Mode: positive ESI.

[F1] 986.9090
81.070(8) "C6H9+"
83.086(8) "C6H11+"
95.086(10) "C7H11+"
97.101(8) "C7H13+"
109.101(6) "C8H13+"
111.117(4) "C8H15+"
121.101(4) "C9H13+"
123.117(4)
135.117(5) "C10H15+"
265.252(9)
349.346(6) "C24H45O+"
575.502(6) "C37H67O4+"
577.517(4)
603.533(55) "C39H71O4+"
631.563(7)
659.596(11) "C43H79O4+"
687.627(100) "C45H83O4+"
713.641(3)
715.658(6)
What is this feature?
triacylglycerol; TG 60:3; C63H116O6; [M+NH4]+. Retention 18.2 min. CE 25.

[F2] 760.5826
184.073(100) "C5H15NO4P+"
760.583(5) "C42H83NO8P+ precursor"
What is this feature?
C42H83NO8P+; most likely C42H82NO8P as [M+H]+. No structure assigned. Likely class: Glycerophospholipids. Estimated probability 0.94. Retention 18.3 min. CE 25.

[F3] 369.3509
81.070(4) "C6H9+"
83.086(4) "C6H11+"
95.086(7) "C7H11+"
97.101(3) "C7H13+"
109.101(8) "C8H13+"
121.101(4) "C9H13+"
123.117(4) "C9H15+"
133.101(3) "C10H13+"
135.117(10) "C10H15+"
147.117(16) "C11H15+"
149.132(6) "C11H17+"
161.132(14) "C12H17+"
175.148(7) "C13H19+"
189.163(5) "C14H21+"
203.180(3) "C15H23+"
215.179(6) "C16H23+"
243.210(7) "C18H27+"
257.226(4) "C19H29+"
259.242(5) "C19H31+"
273.257(3) "C20H33+ (loss of C7H12)"
287.273(4) "C21H35+ (loss of C6H10)"
369.351(100) "C27H45+ precursor"
What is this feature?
The ion is C27H45+. Likely class: Steroids and steroid derivatives. May be an in-source fragment. Estimated probability 1.00. Retention 18.3 min. CE 25.

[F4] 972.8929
81.070(21) "C6H9+"
83.086(14) "C6H11+"
95.086(29) "C7H11+"
97.102(16) "C7H13+"
109.101(18) "C8H13+"
111.117(11) "C8H15+"
121.101(12) "C9H13+"
123.117(11) "C9H15+"
135.117(14) "C10H15+"
575.501(14)
589.517(31)
603.532(20)
617.549(15) "C40H73O4+"
645.580(15)
659.595(19)
661.611(15) "C43H81O4+"
671.594(11)
673.611(100)
675.629(22) "C44H83O4+"
687.627(31)
699.628(12) "C46H83O4+"
701.643(18) "C46H85O4+"
Annotation?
triacylglycerol; TG 59:3; C62H114O6; [M+NH4]+. Sum composition; the individual chains are not resolved. Retention 18.3 min. CE 25.

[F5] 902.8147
81.070(6) "C6H9+"
83.086(6) "C6H11+"
95.086(7) "C7H11+"
97.101(6) "C7H13+"
109.101(5) "C8H13+"
121.101(4)
135.117(4) "C10H15+"
265.252(9) "C18H33O+"
339.290(3)
603.533(100)
Identity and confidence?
Lipid: TG 54:3 (C57H104O6, [M+NH4]+). Retention 18.4 min. CE 25.

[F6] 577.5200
81.070(12) "C6H9+"
83.086(13) "C6H11+"
85.102(10) "C6H13+"
93.070(2) "C7H9+"
95.086(17) "C7H11+"
97.101(10) "C7H13+"
107.086(1) "C8H11+"
109.101(12) "C8H13+"
111.117(4) "C8H15+"
121.101(5) "C9H13+"
123.117(6) "C9H15+"
125.133(2) "C9H17+"
135.117(5) "C10H15+"
137.132(3) "C10H17+"
149.132(2) "C11H17+"
151.148(2) "C11H19+"
163.148(1) "C12H19+"
165.164(2) "C12H21+"
239.236(7) "C16H31O+"
247.242(2) "C18H31+"
265.252(8) "C18H33O+"
577.517(100) "C37H69O4+ precursor"
Best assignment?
The ion is C37H69O4+. Likely class: Glycerolipids. Estimated probability 1.00. Retention 18.3 min. CE 25.

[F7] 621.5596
81.070(10) "C6H9+"
83.086(6) "C6H11+"
85.102(10) "C6H13+"
95.086(14) "C7H11+"
97.101(5) "C7H13+"
109.101(11) "C8H13+"
121.101(6) "C9H13+"
123.117(7) "C9H15+"
135.117(10) "C10H15+"
147.116(6) "C11H15+"
149.132(9) "C11H17+"
161.132(10) "C12H17+"
163.148(6) "C12H19+"
175.148(8) "C13H19+"
189.163(6) "C14H21+"
201.163(7) "C15H21+"
203.179(6) "C15H23+"
215.179(6) "C16H23+"
243.210(4) "C18H27+"
257.225(6)
367.336(10) "C27H43+"
621.559(100) "C43H73O2+ precursor"
Best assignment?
Level 4: C43H73O2+. Retention 18.3 min. CE 25.

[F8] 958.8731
80.948(7)
81.070(11) "C6H9+"
83.086(10) "C6H11+"
95.086(16) "C7H11+"
97.101(11) "C7H13+"
109.101(10) "C8H13+"
111.117(5) "C8H15+"
121.101(7) "C9H13+"
123.117(5) "C9H15+"
135.117(9) "C10H15+"
149.133(4) "C11H17+"
265.251(9)
575.503(15) "C37H67O4+"
577.521(8) "C37H69O4+"
603.534(36) "C39H71O4+"
605.548(7)
631.564(30)
657.581(6) "C43H77O4+"
659.596(100) "C43H79O4+"
661.611(5)
685.611(9)
687.629(16) "C45H83O4+"
Annotation?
C61H116NO6+; most likely C61H112O6 as [M+NH4]+. No structure assigned. Likely class: Glycerolipids. Estimated probability 0.97. Retention 18.3 min. CE 25.

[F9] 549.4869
81.070(15) "C6H9+"
83.086(13) "C6H11+"
85.102(9) "C6H13+"
93.070(2) "C7H9+"
95.086(21) "C7H11+"
97.101(10) "C7H13+"
107.086(2) "C8H11+"
109.101(13) "C8H13+"
111.117(5) "C8H15+"
121.101(8) "C9H13+"
123.117(8) "C9H15+"
135.116(7) "C10H15+"
137.132(5) "C10H17+"
149.132(3) "C11H17+"
151.148(2) "C11H19+"
211.205(5) "C14H27O+"
219.210(3) "C16H27+"
237.220(5)
239.236(4) "C16H31O+"
265.252(4) "C18H33O+"
313.273(2) "C19H37O3+"
549.486(100) "C35H65O4+ precursor"
Best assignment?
The ion is C35H65O4+. Likely class: Glycerolipids. Estimated probability 1.00. Retention 18.3 min. CE 25.

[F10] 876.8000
81.070(6) "C6H9+"
83.086(6) "C6H11+"
95.086(9) "C7H11+"
97.101(6) "C7H13+"
109.101(5) "C8H13+"
111.117(3)
121.101(4)
123.117(4)
135.117(4)
239.236(4) "C16H31O+"
265.252(9) "C18H33O+"
575.503(3)
577.517(100)
603.533(48)
605.549(5)
Best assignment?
triacylglycerol; TG 52:2; C55H102O6; [M+NH4]+. Retention 18.4 min. CE 25.

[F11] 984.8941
80.948(40)
81.070(31) "C6H9+"
83.086(21) "C6H11+"
95.086(36) "C7H11+"
97.101(19) "C7H13+"
109.101(25) "C8H13+"
121.101(24) "C9H13+"
123.117(16) "C9H15+"
135.117(21) "C10H15+"
205.195(15) "C15H25+"
271.242(20) "C20H31+"
289.251(15)
339.289(16) "C21H39O3+"
599.502(21) "C39H67O4+"
601.518(28) "C39H69O4+"
603.533(29) "C39H71O4+"
657.578(16)
659.600(16) "C43H79O4+"
661.612(100) "C43H81O4+"
685.611(88)
687.628(37) "C45H83O4+"
689.643(22) "C45H85O4+"
What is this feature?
triacylglycerol; TG 60:4; C63H114O6; [M+NH4]+. Retention 18.2 min. CE 25.

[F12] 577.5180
81.070(13) "C6H9+"
83.086(13) "C6H11+"
85.102(9) "C6H13+"
93.070(2) "C7H9+"
95.086(19) "C7H11+"
97.101(11) "C7H13+"
107.086(2) "C8H11+"
109.101(12) "C8H13+"
111.117(5) "C8H15+"
121.101(5) "C9H13+"
123.117(6) "C9H15+"
125.132(2) "C9H17+"
135.117(6) "C10H15+"
137.132(4) "C10H17+"
149.132(3) "C11H17+"
151.148(2) "C11H19+"
163.148(1) "C12H19+"
165.163(1) "C12H21+"
239.236(8) "C16H31O+"
247.242(3) "C18H31+"
265.252(7) "C18H33O+"
577.518(100) "C37H69O4+ precursor"
What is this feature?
The ion is C37H69O4+. Likely class: Glycerolipids. Estimated probability 1.00. Retention 18.2 min. CE 25.

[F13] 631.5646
81.070(15) "C6H9+"
83.086(14) "C6H11+"
85.102(4) "C6H13+"
93.070(2) "C7H9+"
95.086(20) "C7H11+"
97.101(12) "C7H13+"
107.086(3) "C8H11+"
109.101(12) "C8H13+"
111.117(6) "C8H15+"
121.101(9) "C9H13+"
123.117(6) "C9H15+"
135.117(8) "C10H15+"
137.132(3) "C10H17+"
149.132(5) "C11H17+"
151.148(2) "C11H19+"
163.148(2) "C12H19+"
239.237(2) "C16H31O+"
247.243(3) "C18H31+"
265.251(6)
275.272(2)
293.283(7)
631.564(100) "C41H75O4+ precursor"
What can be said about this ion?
The ion is C41H75O4+. Likely class: Glycerolipids. Estimated probability 0.95. Retention 18.3 min. CE 25.

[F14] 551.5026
81.070(12) "C6H9+"
83.086(12) "C6H11+"
85.102(16) "C6H13+"
95.086(21) "C7H11+"
97.101(8) "C7H13+"
99.117(2) "C7H15+"
109.101(14) "C8H13+"
111.117(3) "C8H15+"
113.132(1) "C8H17+"
123.117(7) "C9H15+"
125.132(2) "C9H17+"
137.132(4) "C10H17+"
139.148(1)
151.148(2) "C11H19+"
165.163(1) "C12H21+"
213.831(1)
221.225(2)
239.236(16) "C16H31O+"
439.202(1)
495.266(2)
551.502(100) "C35H67O4+ precursor"
Identity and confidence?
The ion is C35H67O4+. Likely class: Glycerolipids. Estimated probability 1.00. Retention 18.2 min. CE 25.

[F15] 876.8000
81.070(7) "C6H9+"
83.086(7) "C6H11+"
85.102(4)
95.086(10) "C7H11+"
97.101(6) "C7H13+"
109.101(7) "C8H13+"
111.117(3)
121.101(4)
123.117(4)
135.117(4) "C10H15+"
239.236(4) "C16H31O+"
265.252(8) "C18H33O+"
575.501(4)
577.517(100)
591.532(8)
603.533(48) "C39H71O4+"
605.549(10) "C39H73O4+"
619.563(5)
Annotation?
Level 3: TG 52:2 | C55H102O6 | [M+NH4]+. Retention 18.2 min. CE 25.

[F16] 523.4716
81.070(12) "C6H9+"
83.086(9) "C6H11+"
85.102(16) "C6H13+"
95.086(21) "C7H11+"
97.101(8) "C7H13+"
99.117(1) "C7H15+"
109.101(15) "C8H13+"
111.117(5) "C8H15+"
113.132(1)
123.117(9) "C9H15+"
125.132(1) "C9H17+"
137.132(4) "C10H17+"
151.147(2) "C11H19+"
184.074(2)
193.194(1) "C14H25+"
211.205(11) "C14H27O+"
221.225(1)
229.215(1) "C14H29O2+"
239.236(7) "C16H31O+"
523.470(100) "C33H63O4+ precursor"
What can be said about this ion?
Best ion formula, uncertain: C33H63O4+. Estimated probability 0.66. Retention 18.3 min. CE 25.

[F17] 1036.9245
81.070(56) "C6H9+"
83.086(35) "C6H11+"
95.086(69) "C7H11+"
97.101(37) "C7H13+"
109.101(49) "C8H13+"
119.086(29) "C9H11+"
121.101(44) "C9H13+"
131.086(25) "C10H11+"
133.101(26) "C10H13+"
135.117(28) "C10H15+"
201.163(22) "C15H21+"
203.179(32) "C15H23+"
339.289(35) "C21H39O3+"
625.518(37) "C41H69O4+"
651.534(56) "C43H71O4+"
653.548(31)
661.612(66) "C43H81O4+"
687.629(22) "C45H83O4+"
689.643(85) "C45H85O4+"
715.659(100) "C47H87O4+"
737.641(75)
763.657(27)
What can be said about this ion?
Best ion formula, uncertain: C67H122NO6+. Retention 18.2 min. CE 25.

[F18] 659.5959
81.070(12) "C6H9+"
83.086(13) "C6H11+"
85.102(2) "C6H13+"
93.070(2) "C7H9+"
95.086(15) "C7H11+"
97.101(11) "C7H13+"
107.086(2) "C8H11+"
109.101(10) "C8H13+"
111.117(6) "C8H15+"
121.101(7) "C9H13+"
123.117(5) "C9H15+"
125.132(1) "C9H17+"
135.117(7) "C10H15+"
137.132(3) "C10H17+"
149.132(3) "C11H17+"
151.148(2) "C11H19+"
163.148(2) "C12H19+"
247.241(2) "C18H31+"
265.252(5) "C18H33O+"
303.304(2)
321.314(6)
659.596(100) "C43H79O4+ precursor"
Identity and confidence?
The ion is C43H79O4+. Estimated probability 0.99. Retention 18.3 min. CE 25.

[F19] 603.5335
79.055(2) "C6H7+"
81.070(15) "C6H9+"
83.086(15) "C6H11+"
85.102(2) "C6H13+"
93.070(4) "C7H9+"
95.086(20) "C7H11+"
97.101(12) "C7H13+"
107.086(4) "C8H11+"
109.101(13) "C8H13+"
111.117(6) "C8H15+"
121.101(12) "C9H13+"
123.117(5) "C9H15+"
135.117(11) "C10H15+"
137.132(3) "C10H17+"
149.132(6) "C11H17+"
151.148(3) "C11H19+"
153.127(2) "C10H17O+"
163.148(2) "C12H19+"
165.164(2) "C12H21+"
247.242(5) "C18H31+"
265.252(16) "C18H33O+"
603.533(100) "C39H71O4+ precursor"
Best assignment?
The ion is C39H71O4+. Likely class: Glycerolipids. Estimated probability 1.00. Retention 18.3 min. CE 25.

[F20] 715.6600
81.070(11) "C6H9+"
83.086(12) "C6H11+"
85.101(3) "C6H13+"
93.070(2) "C7H9+"
95.086(14) "C7H11+"
97.101(12) "C7H13+"
107.086(2) "C8H11+"
109.101(10) "C8H13+"
111.117(6) "C8H15+"
121.101(5) "C9H13+"
123.117(5) "C9H15+"
125.132(2) "C9H17+"
135.117(6) "C10H15+"
137.132(2) "C10H17+"
149.132(3) "C11H17+"
151.148(1) "C11H19+"
163.148(1) "C12H19+"
247.242(2) "C18H31+"
265.252(5) "C18H33O+"
359.366(2) "C26H47+"
377.377(8)
715.657(100) "C47H87O4+ precursor"
Best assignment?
C47H87O4+; most likely C47H88O5 as [M+H-H2O]+. No structure assigned. Estimated probability 0.96. Retention 18.4 min. CE 25.

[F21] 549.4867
81.070(13) "C6H9+"
83.086(12) "C6H11+"
85.102(8) "C6H13+"
93.070(2) "C7H9+"
95.086(18) "C7H11+"
97.101(10) "C7H13+"
107.086(2) "C8H11+"
109.101(12) "C8H13+"
111.117(5) "C8H15+"
121.101(7) "C9H13+"
123.117(7) "C9H15+"
125.132(2) "C9H17+"
135.117(6) "C10H15+"
137.132(4) "C10H17+"
149.132(3) "C11H17+"
151.148(2) "C11H19+"
211.205(4) "C14H27O+"
219.210(2) "C16H27+"
237.221(5) "C16H29O+"
239.237(4) "C16H31O+"
265.251(3)
549.486(100) "C35H65O4+ precursor"
Identity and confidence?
The ion is C35H65O4+. Likely class: Glycerolipids. Estimated probability 1.00. Retention 18.2 min. CE 25.

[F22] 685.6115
79.055(2) "C6H7+"
81.070(15) "C6H9+"
83.086(10) "C6H11+"
85.102(2) "C6H13+"
93.070(4) "C7H9+"
95.086(20) "C7H11+"
97.101(10) "C7H13+"
107.086(3) "C8H11+"
109.101(11) "C8H13+"
111.117(4) "C8H15+"
121.101(9) "C9H13+"
123.117(6) "C9H15+"
135.117(8) "C10H15+"
137.132(2) "C10H17+"
149.132(3) "C11H17+"
151.148(2) "C11H19+"
163.148(2) "C12H19+"
247.241(2)
265.252(5) "C18H33O+"
347.330(4) "C24H43O+"
359.027(2)
685.611(100) "C45H81O4+ precursor"
Annotation?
The ion is C45H81O4+. Likely class: Glycerolipids. Estimated probability 0.98. Retention 18.3 min. CE 25.

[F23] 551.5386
81.070(59) "C6H9+"
83.086(63) "C6H11+"
85.065(3)
85.102(95) "C6H13+"
95.086(100) "C7H11+"
97.101(40) "C7H13+"
99.117(13) "C7H15+"
109.101(70) "C8H13+"
111.117(15) "C8H15+"
113.132(6) "C8H17+"
123.117(41) "C9H15+"
125.132(7) "C9H17+"
127.148(5) "C9H19+"
137.132(23) "C10H17+"
139.147(4) "C10H19+"
151.148(10) "C11H19+"
165.163(7) "C12H21+"
221.226(10) "C16H29+"
239.236(80) "C16H31O+"
257.248(3)
439.203(9)
495.266(20)
Identity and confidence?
The ion is C36H71O3+. Estimated probability 0.97. Retention 18.3 min. CE 25.

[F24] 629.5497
79.055(3) "C6H7+"
81.070(20) "C6H9+"
83.086(12) "C6H11+"
85.102(7) "C6H13+"
93.070(7) "C7H9+"
95.086(25) "C7H11+"
97.101(10) "C7H13+"
107.086(6) "C8H11+"
109.101(15) "C8H13+"
111.117(5) "C8H15+"
121.101(11) "C9H13+"
123.117(7) "C9H15+"
133.101(2) "C10H13+"
135.117(9) "C10H15+"
137.132(3) "C10H17+"
149.132(4) "C11H17+"
265.251(5)
273.257(3)
291.268(2) "C20H35O+"
339.289(12) "C21H39O3+"
341.304(3)
629.549(100) "C41H73O4+ precursor"
Annotation?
Best ion formula, uncertain: C41H73O4+. Retention 18.2 min. CE 25.

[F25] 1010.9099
80.948(16)
81.070(31) "C6H9+"
83.086(19) "C6H11+"
95.086(35) "C7H11+"
97.101(20) "C7H13+"
107.967(44)
109.101(24) "C8H13+"
119.085(15) "C9H11+"
121.101(20) "C9H13+"
133.101(18) "C10H13+"
135.117(16) "C10H15+"
203.179(29) "C15H23+"
269.225(18)
287.236(18)
339.289(21) "C21H39O3+"
625.518(33) "C41H69O4+"
627.535(21) "C41H71O4+"
663.627(25)
687.627(63) "C45H83O4+"
689.643(100) "C45H85O4+"
711.627(31) "C47H83O4+"
737.642(22)
What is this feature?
Lipid: TG 62:5 (C65H116O6, [M+NH4]+). Only the total of carbons and double bonds is known. Retention 18.2 min. CE 25.

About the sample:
Source: Homo sapiens
Mass spectrometer: ABI Sciex 6600 TripleTOF
Study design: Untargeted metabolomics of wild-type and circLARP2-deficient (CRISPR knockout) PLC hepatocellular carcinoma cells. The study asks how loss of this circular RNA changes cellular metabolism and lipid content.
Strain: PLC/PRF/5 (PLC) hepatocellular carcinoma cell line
Genotype: wild type
Material: Cultured cells
Run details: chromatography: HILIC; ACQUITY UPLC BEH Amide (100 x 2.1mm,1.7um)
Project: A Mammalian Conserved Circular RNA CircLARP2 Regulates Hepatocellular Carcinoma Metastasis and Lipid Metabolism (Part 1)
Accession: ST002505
